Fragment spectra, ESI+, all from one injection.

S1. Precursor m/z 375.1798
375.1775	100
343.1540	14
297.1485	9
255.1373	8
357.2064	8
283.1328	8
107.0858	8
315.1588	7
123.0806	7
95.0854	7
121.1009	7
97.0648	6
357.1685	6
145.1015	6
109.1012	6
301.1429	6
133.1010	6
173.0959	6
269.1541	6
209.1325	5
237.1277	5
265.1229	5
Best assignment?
Not annotated. It comes off at 9.5 min.

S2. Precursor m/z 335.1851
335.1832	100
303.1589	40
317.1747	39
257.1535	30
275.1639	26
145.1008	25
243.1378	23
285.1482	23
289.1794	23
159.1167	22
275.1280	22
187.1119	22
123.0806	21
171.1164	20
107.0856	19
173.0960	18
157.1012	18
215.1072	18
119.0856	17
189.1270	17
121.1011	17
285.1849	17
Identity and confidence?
No annotation. It comes off at 9.2 min.

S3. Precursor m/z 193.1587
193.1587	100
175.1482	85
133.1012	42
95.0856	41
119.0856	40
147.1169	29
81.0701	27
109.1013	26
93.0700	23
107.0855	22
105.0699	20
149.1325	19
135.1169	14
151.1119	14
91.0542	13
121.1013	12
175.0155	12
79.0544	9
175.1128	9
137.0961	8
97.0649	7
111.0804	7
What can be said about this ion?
Composition C13H21O+; not identified further. May be an in-source fragment. Estimated probability 1.00. It comes off at 9.4 min.
Fragment ions: m/z 79.0544 C6H7+; m/z 81.0701 C6H9+; m/z 91.0542 C7H7+; m/z 93.0700 C7H9+; m/z 95.0856 C7H11+; m/z 97.0649 C6H9O+; m/z 105.0699 C8H9+; m/z 107.0855 C8H11+; m/z 109.1013 C8H13+; m/z 111.0804 C7H11O+; m/z 119.0856 C9H11+; m/z 121.1013 C9H13+; m/z 133.1012 C10H13+; m/z 135.1169 C10H15+; m/z 137.0961 C9H13O+; m/z 147.1169 C11H15+; m/z 149.1325 C11H17+; m/z 151.1119 C10H15O+; m/z 175.1482 C13H19+; m/z 193.1587 C13H21O+ precursor

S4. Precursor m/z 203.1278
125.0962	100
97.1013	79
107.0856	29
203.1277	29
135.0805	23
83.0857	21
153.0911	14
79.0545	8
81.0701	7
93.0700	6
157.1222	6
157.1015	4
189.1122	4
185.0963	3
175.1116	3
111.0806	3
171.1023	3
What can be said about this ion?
Composition C10H19O4+; not identified further. May be an in-source fragment. Estimated probability 1.00. It comes off at 9.3 min.
Fragment ions: m/z 79.0545 C6H7+; m/z 81.0701 C6H9+; m/z 83.0857 C6H11+; m/z 93.0700 C7H9+; m/z 97.1013 C7H13+; m/z 107.0856 C8H11+; m/z 125.0962 C8H13O+; m/z 135.0805 C9H11O+; m/z 153.0911 C9H13O2+; m/z 157.1222 C9H17O2+; m/z 203.1277 C10H19O4+ precursor

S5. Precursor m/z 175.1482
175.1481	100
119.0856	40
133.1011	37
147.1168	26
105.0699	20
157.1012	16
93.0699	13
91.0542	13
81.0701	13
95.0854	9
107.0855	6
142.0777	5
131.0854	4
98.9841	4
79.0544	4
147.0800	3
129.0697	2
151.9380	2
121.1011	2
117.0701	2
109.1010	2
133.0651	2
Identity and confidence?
Composition C13H19+; not identified further. May be an in-source fragment. Estimated probability 1.00. It comes off at 9.4 min.
Fragment ions: m/z 79.0544 C6H7+; m/z 81.0701 C6H9+; m/z 91.0542 C7H7+; m/z 93.0699 C7H9+; m/z 95.0854 C7H11+; m/z 105.0699 C8H9+; m/z 107.0855 C8H11+; m/z 109.1010 C8H13+; m/z 117.0701 C9H9+; m/z 119.0856 C9H11+; m/z 121.1011 C9H13+; m/z 131.0854 C10H11+; m/z 133.1011 C10H13+; m/z 147.1168 C11H15+; m/z 175.1481 C13H19+ precursor

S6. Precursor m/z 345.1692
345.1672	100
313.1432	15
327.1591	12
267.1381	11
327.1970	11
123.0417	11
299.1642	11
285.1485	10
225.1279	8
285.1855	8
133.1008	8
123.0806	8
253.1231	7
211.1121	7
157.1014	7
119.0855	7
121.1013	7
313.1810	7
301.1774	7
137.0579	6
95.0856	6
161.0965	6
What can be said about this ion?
Not annotated. It comes off at 9.2 min.

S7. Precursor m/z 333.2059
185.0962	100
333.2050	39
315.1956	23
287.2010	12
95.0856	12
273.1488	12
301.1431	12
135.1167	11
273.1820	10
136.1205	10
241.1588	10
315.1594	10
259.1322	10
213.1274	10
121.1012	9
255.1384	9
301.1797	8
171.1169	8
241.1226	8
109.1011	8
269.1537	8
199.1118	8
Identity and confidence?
Composition C20H29O4+; not identified further. Estimated probability 1.00. It comes off at 9.7 min.
Fragment ions: m/z 95.0856 C7H11+; m/z 109.1011 C8H13+; m/z 121.1012 C9H13+; m/z 135.1167 C10H15+; m/z 171.1169 C13H15+; m/z 185.0962 C13H13O+; m/z 199.1118 C14H15O+; m/z 213.1274 C15H17O+; m/z 241.1588 C17H21O+; m/z 255.1384 C17H19O2+; m/z 259.1322 C16H19O3+; m/z 269.1537 C18H21O2+; m/z 273.1488 C17H21O3+; m/z 287.2010 C19H27O2+; m/z 301.1797 C19H25O3+; m/z 315.1956 C20H27O3+; m/z 333.2050 C20H29O4+ precursor

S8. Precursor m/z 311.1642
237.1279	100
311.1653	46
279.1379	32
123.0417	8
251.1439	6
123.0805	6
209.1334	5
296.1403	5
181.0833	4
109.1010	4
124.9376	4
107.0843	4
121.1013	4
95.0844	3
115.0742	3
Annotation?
Composition C20H23O3+; not identified further. Estimated probability 1.00. It comes off at 9.7 min.
Fragment ions: m/z 123.0805 C8H11O+; m/z 209.1334 C16H17+; m/z 237.1279 C17H17O+; m/z 251.1439 C18H19O+; m/z 279.1379 C19H19O2+; m/z 311.1653 C20H23O3+ precursor

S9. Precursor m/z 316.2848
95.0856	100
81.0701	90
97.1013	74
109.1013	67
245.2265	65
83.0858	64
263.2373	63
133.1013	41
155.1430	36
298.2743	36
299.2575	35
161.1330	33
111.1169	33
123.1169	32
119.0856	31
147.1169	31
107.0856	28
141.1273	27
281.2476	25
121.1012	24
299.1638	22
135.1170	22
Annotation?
Composition C18H38NO3+; not identified further. Estimated probability 1.00. It comes off at 9.5 min.
Fragment ions: m/z 81.0701 C6H9+; m/z 83.0858 C6H11+; m/z 95.0856 C7H11+; m/z 97.1013 C7H13+; m/z 107.0856 C8H11+; m/z 109.1013 C8H13+; m/z 111.1169 C8H15+; m/z 119.0856 C9H11+; m/z 121.1012 C9H13+; m/z 123.1169 C9H15+; m/z 133.1013 C10H13+; m/z 135.1170 C10H15+; m/z 141.1273 C9H17O+; m/z 147.1169 C11H15+; m/z 155.1430 C10H19O+; m/z 161.1330 C12H17+; m/z 245.2265 C18H29+; m/z 263.2373 C18H31O+; m/z 281.2476 C18H33O2+; m/z 298.2743 C18H36NO2+; m/z 299.2575 C18H35O3+

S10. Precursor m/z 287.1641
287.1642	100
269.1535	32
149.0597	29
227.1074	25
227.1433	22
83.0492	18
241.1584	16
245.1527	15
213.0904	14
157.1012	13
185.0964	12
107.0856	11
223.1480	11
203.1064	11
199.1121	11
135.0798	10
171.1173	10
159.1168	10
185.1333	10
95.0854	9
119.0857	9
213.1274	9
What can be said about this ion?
Composition C18H23O3+; not identified further. Estimated probability 1.00. It comes off at 9.2 min.
Fragment ions: m/z 83.0492 C5H7O+; m/z 95.0854 C7H11+; m/z 107.0856 C8H11+; m/z 119.0857 C9H11+; m/z 135.0798 C9H11O+; m/z 149.0597 C9H9O2+; m/z 157.1012 C12H13+; m/z 159.1168 C12H15+; m/z 171.1173 C13H15+; m/z 185.0964 C13H13O+; m/z 185.1333 C14H17+; m/z 199.1121 C14H15O+; m/z 203.1064 C13H15O2+; m/z 213.0904 C14H13O2+; m/z 213.1274 C15H17O+; m/z 223.1480 C17H19+; m/z 227.1074 C15H15O2+; m/z 227.1433 C16H19O+; m/z 241.1584 C17H21O+; m/z 269.1535 C18H21O2+; m/z 287.1642 C18H23O3+ precursor

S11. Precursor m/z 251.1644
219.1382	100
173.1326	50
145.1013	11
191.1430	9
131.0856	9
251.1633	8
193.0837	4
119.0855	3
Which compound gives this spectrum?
C15H23O3+; most likely C15H22O3 as [M+H]+. No structure assigned. Estimated probability 0.96. It comes off at 9.6 min.
Fragment ions: m/z 131.0856 C10H11+; m/z 145.1013 C11H13+; m/z 173.1326 C13H17+; m/z 191.1430 C13H19O+; m/z 219.1382 C14H19O2+; m/z 251.1633 C15H23O3+ precursor
Ranked candidates for C15H22O3 [M+H]+: C=C1C2CCC(C)(C)C1CCC(=O)C2C(=O)OC 0.06; 3-(2-adamantyl)-2-(methoxymethyl)prop-2-enoic acid, COCC(=CC1C2CC3CC(C2)CC1C3)C(=O)O 0.04; none of these 0.90

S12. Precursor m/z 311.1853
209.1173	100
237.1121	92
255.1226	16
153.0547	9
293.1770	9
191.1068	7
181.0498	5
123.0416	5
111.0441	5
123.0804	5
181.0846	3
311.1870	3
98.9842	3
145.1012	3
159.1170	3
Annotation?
Best ion formula, uncertain: C17H27O5+. Estimated probability 0.83. It comes off at 9.3 min.
Fragment ions: m/z 111.0441 C6H7O2+; m/z 123.0804 C8H11O+; m/z 153.0547 C8H9O3+; m/z 181.0498 C9H9O4+; m/z 191.1068 C12H15O2+; m/z 209.1173 C12H17O3+; m/z 237.1121 C13H17O4+; m/z 255.1226 C13H19O5+; m/z 311.1870 C17H27O5+ precursor

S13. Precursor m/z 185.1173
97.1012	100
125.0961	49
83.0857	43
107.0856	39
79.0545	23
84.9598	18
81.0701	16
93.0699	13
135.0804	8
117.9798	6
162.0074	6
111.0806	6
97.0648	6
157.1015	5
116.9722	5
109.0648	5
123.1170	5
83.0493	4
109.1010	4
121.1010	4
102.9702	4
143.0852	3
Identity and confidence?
Composition C10H17O3+; not identified further. Estimated probability 1.00. It comes off at 9.3 min.
Fragment ions: m/z 79.0545 C6H7+; m/z 81.0701 C6H9+; m/z 83.0493 C5H7O+; m/z 83.0857 C6H11+; m/z 93.0699 C7H9+; m/z 97.0648 C6H9O+; m/z 97.1012 C7H13+; m/z 107.0856 C8H11+; m/z 109.0648 C7H9O+; m/z 109.1010 C8H13+; m/z 111.0806 C7H11O+; m/z 123.1170 C9H15+; m/z 125.0961 C8H13O+; m/z 135.0804 C9H11O+

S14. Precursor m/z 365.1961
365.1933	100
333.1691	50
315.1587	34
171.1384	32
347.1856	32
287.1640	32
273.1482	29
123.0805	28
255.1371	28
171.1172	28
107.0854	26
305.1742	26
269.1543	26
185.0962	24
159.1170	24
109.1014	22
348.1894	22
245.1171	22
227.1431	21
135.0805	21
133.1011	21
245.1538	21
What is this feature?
No annotation. It comes off at 9.2 min.

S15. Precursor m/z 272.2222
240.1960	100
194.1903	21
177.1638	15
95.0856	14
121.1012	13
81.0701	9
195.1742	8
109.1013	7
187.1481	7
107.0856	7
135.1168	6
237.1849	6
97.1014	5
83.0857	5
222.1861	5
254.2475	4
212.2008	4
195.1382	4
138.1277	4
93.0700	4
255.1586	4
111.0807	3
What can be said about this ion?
Composition C15H30NO3+; not identified further. Estimated probability 1.00. It comes off at 9.6 min.
Fragment ions: m/z 81.0701 C6H9+; m/z 83.0857 C6H11+; m/z 95.0856 C7H11+; m/z 97.1014 C7H13+; m/z 107.0856 C8H11+; m/z 109.1013 C8H13+; m/z 121.1012 C9H13+; m/z 135.1168 C10H15+; m/z 177.1638 C13H21+; m/z 187.1481 C14H19+; m/z 194.1903 C13H24N+; m/z 195.1382 C12H19O2+; m/z 195.1742 C13H23O+; m/z 212.2008 C13H26NO+; m/z 222.1861 C14H24NO+; m/z 237.1849 C15H25O2+; m/z 240.1960 C14H26NO2+

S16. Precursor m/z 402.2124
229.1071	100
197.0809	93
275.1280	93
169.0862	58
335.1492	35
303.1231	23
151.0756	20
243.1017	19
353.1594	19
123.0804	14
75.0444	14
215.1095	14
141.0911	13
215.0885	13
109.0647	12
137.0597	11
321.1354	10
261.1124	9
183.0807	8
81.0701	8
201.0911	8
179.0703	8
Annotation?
C19H32NO8+; most likely C19H28O8 as [M+NH4]+. No structure assigned. Estimated probability 0.98. It comes off at 9.2 min.
Fragment ions: m/z 75.0444 C3H7O2+; m/z 81.0701 C6H9+; m/z 109.0647 C7H9O+; m/z 123.0804 C8H11O+; m/z 137.0597 C8H9O2+; m/z 141.0911 C8H13O2+; m/z 151.0756 C9H11O2+; m/z 169.0862 C9H13O3+; m/z 179.0703 C10H11O3+; m/z 183.0807 C13H11O+; m/z 197.0809 C10H13O4+; m/z 201.0911 C13H13O2+; m/z 229.1071 C11H17O5+; m/z 275.1280 C16H19O4+; m/z 303.1231 C17H19O5+; m/z 335.1492 C18H23O6+; m/z 353.1594 C18H25O7+

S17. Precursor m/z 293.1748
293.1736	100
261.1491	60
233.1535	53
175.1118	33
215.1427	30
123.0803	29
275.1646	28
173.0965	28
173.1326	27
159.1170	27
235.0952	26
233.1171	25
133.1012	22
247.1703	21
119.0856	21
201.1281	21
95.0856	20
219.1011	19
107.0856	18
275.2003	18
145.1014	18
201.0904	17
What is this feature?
Composition C17H25O4+; not identified further. Estimated probability 1.00. It comes off at 9.5 min.
Fragment ions: m/z 95.0856 C7H11+; m/z 107.0856 C8H11+; m/z 119.0856 C9H11+; m/z 123.0803 C8H11O+; m/z 133.1012 C10H13+; m/z 145.1014 C11H13+; m/z 159.1170 C12H15+; m/z 173.0965 C12H13O+; m/z 173.1326 C13H17+; m/z 175.1118 C12H15O+; m/z 201.1281 C14H17O+; m/z 215.1427 C15H19O+; m/z 219.1011 C13H15O3+; m/z 233.1171 C14H17O3+; m/z 233.1535 C15H21O2+; m/z 247.1703 C16H23O2+; m/z 261.1491 C16H21O3+; m/z 275.1646 C17H23O3+; m/z 293.1736 C17H25O4+ precursor

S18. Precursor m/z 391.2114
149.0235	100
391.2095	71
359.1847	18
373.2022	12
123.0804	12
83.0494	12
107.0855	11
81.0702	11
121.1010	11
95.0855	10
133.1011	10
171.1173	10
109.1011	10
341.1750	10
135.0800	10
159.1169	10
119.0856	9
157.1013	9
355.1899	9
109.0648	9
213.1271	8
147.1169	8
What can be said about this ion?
Composition C22H31O6+; not identified further. Estimated probability 1.00. It comes off at 9.6 min.
Fragment ions: m/z 81.0702 C6H9+; m/z 83.0494 C5H7O+; m/z 95.0855 C7H11+; m/z 107.0855 C8H11+; m/z 109.0648 C7H9O+; m/z 109.1011 C8H13+; m/z 119.0856 C9H11+; m/z 121.1010 C9H13+; m/z 123.0804 C8H11O+; m/z 133.1011 C10H13+; m/z 135.0800 C9H11O+; m/z 147.1169 C11H15+; m/z 149.0235 C8H5O3+; m/z 157.1013 C12H13+; m/z 159.1169 C12H15+; m/z 171.1173 C13H15+; m/z 213.1271 C15H17O+; m/z 341.1750 C21H25O4+; m/z 355.1899 C22H27O4+; m/z 359.1847 C21H27O5+; m/z 373.2022 C22H29O5+; m/z 391.2095 C22H31O6+ precursor

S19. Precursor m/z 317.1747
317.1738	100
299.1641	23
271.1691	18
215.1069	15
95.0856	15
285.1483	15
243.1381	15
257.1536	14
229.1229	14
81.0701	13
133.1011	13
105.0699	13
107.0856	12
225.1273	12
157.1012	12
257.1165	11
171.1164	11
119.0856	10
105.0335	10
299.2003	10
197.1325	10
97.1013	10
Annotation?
Composition C19H25O4+; not identified further. Estimated probability 1.00. It comes off at 9.5 min.
Fragment ions: m/z 81.0701 C6H9+; m/z 95.0856 C7H11+; m/z 97.1013 C7H13+; m/z 105.0335 C7H5O+; m/z 105.0699 C8H9+; m/z 107.0856 C8H11+; m/z 119.0856 C9H11+; m/z 133.1011 C10H13+; m/z 157.1012 C12H13+; m/z 171.1164 C13H15+; m/z 197.1325 C15H17+; m/z 215.1069 C14H15O2+; m/z 225.1273 C16H17O+; m/z 229.1229 C15H17O2+; m/z 243.1381 C16H19O2+; m/z 257.1165 C16H17O3+; m/z 257.1536 C17H21O2+; m/z 271.1691 C18H23O2+; m/z 285.1483 C18H21O3+; m/z 299.1641 C19H23O3+; m/z 317.1738 C19H25O4+ precursor

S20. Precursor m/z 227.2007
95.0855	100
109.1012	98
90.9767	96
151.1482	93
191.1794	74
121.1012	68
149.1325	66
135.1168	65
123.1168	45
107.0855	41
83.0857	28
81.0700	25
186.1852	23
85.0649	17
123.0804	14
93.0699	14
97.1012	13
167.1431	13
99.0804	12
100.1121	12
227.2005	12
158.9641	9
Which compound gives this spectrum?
Composition C14H27O2+; not identified further. Estimated probability 1.00. It comes off at 9.7 min.
Fragment ions: m/z 81.0700 C6H9+; m/z 83.0857 C6H11+; m/z 85.0649 C5H9O+; m/z 93.0699 C7H9+; m/z 95.0855 C7H11+; m/z 97.1012 C7H13+; m/z 99.0804 C6H11O+; m/z 107.0855 C8H11+; m/z 109.1012 C8H13+; m/z 121.1012 C9H13+; m/z 123.0804 C8H11O+; m/z 123.1168 C9H15+; m/z 149.1325 C11H17+; m/z 151.1482 C11H19+; m/z 167.1431 C11H19O+; m/z 191.1794 C14H23+; m/z 227.2005 C14H27O2+ precursor

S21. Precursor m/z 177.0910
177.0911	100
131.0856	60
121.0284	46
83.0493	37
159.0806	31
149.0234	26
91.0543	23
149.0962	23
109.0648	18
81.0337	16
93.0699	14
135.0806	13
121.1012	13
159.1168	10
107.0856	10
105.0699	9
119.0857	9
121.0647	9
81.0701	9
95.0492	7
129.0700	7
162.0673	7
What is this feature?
Composition C11H13O2+; not identified further. Estimated probability 1.00. It comes off at 9.3 min.
Fragment ions: m/z 81.0337 C5H5O+; m/z 81.0701 C6H9+; m/z 83.0493 C5H7O+; m/z 91.0543 C7H7+; m/z 93.0699 C7H9+; m/z 95.0492 C6H7O+; m/z 105.0699 C8H9+; m/z 107.0856 C8H11+; m/z 109.0648 C7H9O+; m/z 119.0857 C9H11+; m/z 121.0284 C7H5O2+; m/z 121.0647 C8H9O+; m/z 121.1012 C9H13+; m/z 129.0700 C10H9+; m/z 131.0856 C10H11+; m/z 135.0806 C9H11O+; m/z 149.0962 C10H13O+; m/z 159.0806 C11H11O+; m/z 162.0673 C10H10O2+•; m/z 177.0911 C11H13O2+ precursor

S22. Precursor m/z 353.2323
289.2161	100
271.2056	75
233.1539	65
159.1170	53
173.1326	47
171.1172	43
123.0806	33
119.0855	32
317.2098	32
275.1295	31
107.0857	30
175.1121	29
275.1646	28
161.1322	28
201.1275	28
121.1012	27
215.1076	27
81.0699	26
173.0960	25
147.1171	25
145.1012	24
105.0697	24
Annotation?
Composition C20H33O5+; not identified further. Estimated probability 1.00. It comes off at 9.2 min.
Fragment ions: m/z 81.0699 C6H9+; m/z 105.0697 C8H9+; m/z 107.0857 C8H11+; m/z 119.0855 C9H11+; m/z 121.1012 C9H13+; m/z 123.0806 C8H11O+; m/z 145.1012 C11H13+; m/z 147.1171 C11H15+; m/z 159.1170 C12H15+; m/z 161.1322 C12H17+; m/z 171.1172 C13H15+; m/z 173.0960 C12H13O+; m/z 173.1326 C13H17+; m/z 175.1121 C12H15O+; m/z 233.1539 C15H21O2+; m/z 271.2056 C19H27O+; m/z 275.1646 C17H23O3+; m/z 289.2161 C19H29O2+

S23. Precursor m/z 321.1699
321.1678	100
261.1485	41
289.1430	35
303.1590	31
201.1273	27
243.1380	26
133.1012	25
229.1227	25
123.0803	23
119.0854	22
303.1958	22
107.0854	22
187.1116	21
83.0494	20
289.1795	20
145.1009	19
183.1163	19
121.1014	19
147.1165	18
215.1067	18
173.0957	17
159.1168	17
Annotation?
No confident match or formula. It comes off at 9.7 min.

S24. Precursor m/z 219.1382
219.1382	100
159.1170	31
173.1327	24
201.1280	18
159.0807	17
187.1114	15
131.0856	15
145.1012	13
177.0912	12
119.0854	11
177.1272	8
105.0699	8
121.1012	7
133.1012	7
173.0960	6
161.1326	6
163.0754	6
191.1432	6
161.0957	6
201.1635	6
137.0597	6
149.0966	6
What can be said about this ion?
Composition C14H19O2+; not identified further. Estimated probability 1.00. It comes off at 9.6 min.
Fragment ions: m/z 105.0699 C8H9+; m/z 119.0854 C9H11+; m/z 121.1012 C9H13+; m/z 131.0856 C10H11+; m/z 133.1012 C10H13+; m/z 137.0597 C8H9O2+; m/z 145.1012 C11H13+; m/z 149.0966 C10H13O+; m/z 159.0807 C11H11O+; m/z 159.1170 C12H15+; m/z 161.0957 C11H13O+; m/z 161.1326 C12H17+; m/z 163.0754 C10H11O2+; m/z 173.0960 C12H13O+; m/z 173.1327 C13H17+; m/z 177.0912 C11H13O2+; m/z 177.1272 C12H17O+; m/z 187.1114 C13H15O+; m/z 191.1432 C13H19O+; m/z 201.1280 C14H17O+; m/z 219.1382 C14H19O2+ precursor

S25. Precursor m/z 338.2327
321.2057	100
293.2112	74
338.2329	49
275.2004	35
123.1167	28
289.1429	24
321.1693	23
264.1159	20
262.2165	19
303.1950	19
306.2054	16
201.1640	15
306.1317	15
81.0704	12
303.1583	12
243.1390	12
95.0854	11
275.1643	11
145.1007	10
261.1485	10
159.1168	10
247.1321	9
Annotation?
C19H32NO4+; most likely C19H28O4 as [M+NH4]+. No structure assigned. Estimated probability 0.93. It comes off at 9.4 min.
Fragment ions: m/z 81.0704 C6H9+; m/z 95.0854 C7H11+; m/z 123.1167 C9H15+; m/z 145.1007 C11H13+; m/z 159.1168 C12H15+; m/z 201.1640 C15H21+; m/z 243.1390 C16H19O2+; m/z 261.1485 C16H21O3+; m/z 262.2165 C17H28NO+; m/z 275.1643 C17H23O3+; m/z 275.2004 C18H27O2+; m/z 293.2112 C18H29O3+; m/z 303.1950 C19H27O3+; m/z 321.2057 C19H29O4+; m/z 338.2329 C19H32NO4+ precursor

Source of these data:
Source given for the study: environmental samples
Instrument: Q Exactive
Preparation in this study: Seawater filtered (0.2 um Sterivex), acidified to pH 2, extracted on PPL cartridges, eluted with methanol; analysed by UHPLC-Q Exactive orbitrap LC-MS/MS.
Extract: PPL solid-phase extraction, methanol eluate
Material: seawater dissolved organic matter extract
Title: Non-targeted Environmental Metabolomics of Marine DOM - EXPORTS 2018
